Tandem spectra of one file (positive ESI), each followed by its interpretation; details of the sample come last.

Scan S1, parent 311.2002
71.0863 ... 12 "C5H11+"; 100.1123 ... 14; 134.0598 ... 12; 164.0927 ... 15; 212.1179 ... 21; 223.1115 ... 100 "C16H15O+ loss of C5H12O"; 224.1150 ... 16; 241.1217 ... 39 "C16H17O2+ loss of C5H10"; 293.1893 ... 41 "C21H25O+ loss of H2O"; 311.1997 ... 70 "C21H27O2+ precursor".
Assignment: Cannabinol, CCCCCc1cc(O)c2c(c1)OC(C)(C)c1ccc(C)cc1-2 or a close isomer (C21H26O2, [M+H]+). Estimated probability 0.95. Observed at 171 s.
Chance of each structure for C21H26O2 [M+H]+: Cannabinol, CCCCCc1cc(O)c2c(c1)OC(C)(C)c1ccc(C)cc1-2 0.35 | Cannabinodiol, C=C(C)c1ccc(C)cc1-c1c(O)cc(CCCCC)cc1O 0.05 | 6,6,10-trimethyl-3-pentylbenzo[c]chromen-1-ol, CCCCCc1cc(O)c2c(c1)OC(C)(C)c1cccc(C)c1-2 0.04 | something else 0.56

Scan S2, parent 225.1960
58.0657 ... 5 "C3H8N+"; 69.0455 ... 8 "C3H5N2+"; 93.0701 ... 5 "C7H9+"; 95.0606 ... 5 "C5H7N2+"; 121.0645 ... 5 "C8H9O+"; 159.9688 ... 4; 165.0545 ... 7; 207.1854 ... 100 "C13H23N2+ loss of H2O"; 208.1890 ... 14; 225.1955 ... 47 "C13H25N2O+ precursor".
Assignment: Ion C13H25N2O+, likely [M+H]+ of C13H24N2O; structure open. Estimated probability 0.92. Observed at 173 s.
Chance of each structure for C13H24N2O [M+H]+: 1-(1H-imidazol-2-yl)decan-1-ol, CCCCCCCCCC(O)c1ncc[nH]1 0.36 | 1-(1H-imidazol-2-yl)decan-2-ol, CCCCCCCCC(O)Cc1ncc[nH]1 0.12 | CCCCCCCCCC(O)c1cnc[nH]1 (in silico) 0.04 | something else 0.48

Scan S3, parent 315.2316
81.0705 ... 31 "C6H9+"; 93.0703 ... 50 "C7H9+"; 109.1014 ... 20 "C8H13+"; 135.1167 ... 59 "C10H15+"; 181.1224 ... 18 "C11H17O2+"; 193.1222 ... 93 "C12H17O2+"; 233.1533 ... 19 "C15H21O2+ loss of C6H10"; 235.1687 ... 23 "C15H23O2+ loss of C6H8"; 259.1689 ... 43 "C17H23O2+ loss of C4H8"; 315.2313 ... 100 "C21H31O2+ precursor".
Assignment: Ion C21H31O2+, likely [M+H]+ of C21H30O2; structure open. Estimated probability 0.95. Observed at 175 s.
Chance of each structure for C21H30O2 [M+H]+: delta9-Tetrahydrocannabinol, CCCCCc1cc(O)c2c(c1)OC(C)(C)C1CCC(C)=CC21 0.21 | Cannabidiol, C=C(C)C1CCC(C)=CC1c1c(O)cc(CCCCC)cc1O 0.19 | Isotetrahydrocannabinol, C=C(C)C1CCC2(C)CC1c1c(O)cc(CCCCC)cc1O2 0.04 | C=C(C)C1CCC=C(C)C1c1c(O)cc(CCCCC)cc1O 0.04 | CC=CC1CCC(C)=CC1c1c(O)cc(CCCCC)cc1O 0.04 | something else 0.48

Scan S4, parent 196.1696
69.0707 ... 1 "C5H9+"; 84.0449 ... 1 "C4H6NO+"; 95.0859 ... 2 "C7H11+"; 137.0958 ... 1 "C9H13O+ loss of C3H9N"; 196.1696 ... 100 "C12H22NO+ precursor".
Assignment: Ion C12H22NO+, likely [M+H]+ of C12H21NO; structure open. Estimated probability 0.91. Observed at 177 s.
Chance of each structure for C12H21NO [M+H]+: N-propan-2-ylnona-2,6-dienamide, CCC=CCCC=CC(=O)NC(C)C 0.15 | Cornifronin A, CCCCC(C)C=C(C)C=CC(N)=O 0.04 | something else 0.81

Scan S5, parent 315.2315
81.0705 ... 29 "C6H9+"; 93.0703 ... 54 "C7H9+"; 107.0859 ... 15 "C8H11+"; 109.1014 ... 17 "C8H13+"; 135.1168 ... 49 "C10H15+"; 193.1222 ... 100 "C12H17O2+"; 233.1535 ... 16 "C15H21O2+ loss of C6H10"; 235.1687 ... 16 "C15H23O2+ loss of C6H8"; 259.1691 ... 40 "C17H23O2+ loss of C4H8"; 315.2316 ... 82 "C21H31O2+ precursor".
Assignment: Ion C21H31O2+, likely [M+H]+ of C21H30O2; structure open. Estimated probability 0.95. Observed at 177 s.
Chance of each structure for C21H30O2 [M+H]+: delta9-Tetrahydrocannabinol, CCCCCc1cc(O)c2c(c1)OC(C)(C)C1CCC(C)=CC21 0.21 | Cannabidiol, C=C(C)C1CCC(C)=CC1c1c(O)cc(CCCCC)cc1O 0.19 | Isotetrahydrocannabinol, C=C(C)C1CCC2(C)CC1c1c(O)cc(CCCCC)cc1O2 0.04 | C=C(C)C1CCC=C(C)C1c1c(O)cc(CCCCC)cc1O 0.04 | CC=CC1CCC(C)=CC1c1c(O)cc(CCCCC)cc1O 0.04 | something else 0.48

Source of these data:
Source given for the study: Water
Sample: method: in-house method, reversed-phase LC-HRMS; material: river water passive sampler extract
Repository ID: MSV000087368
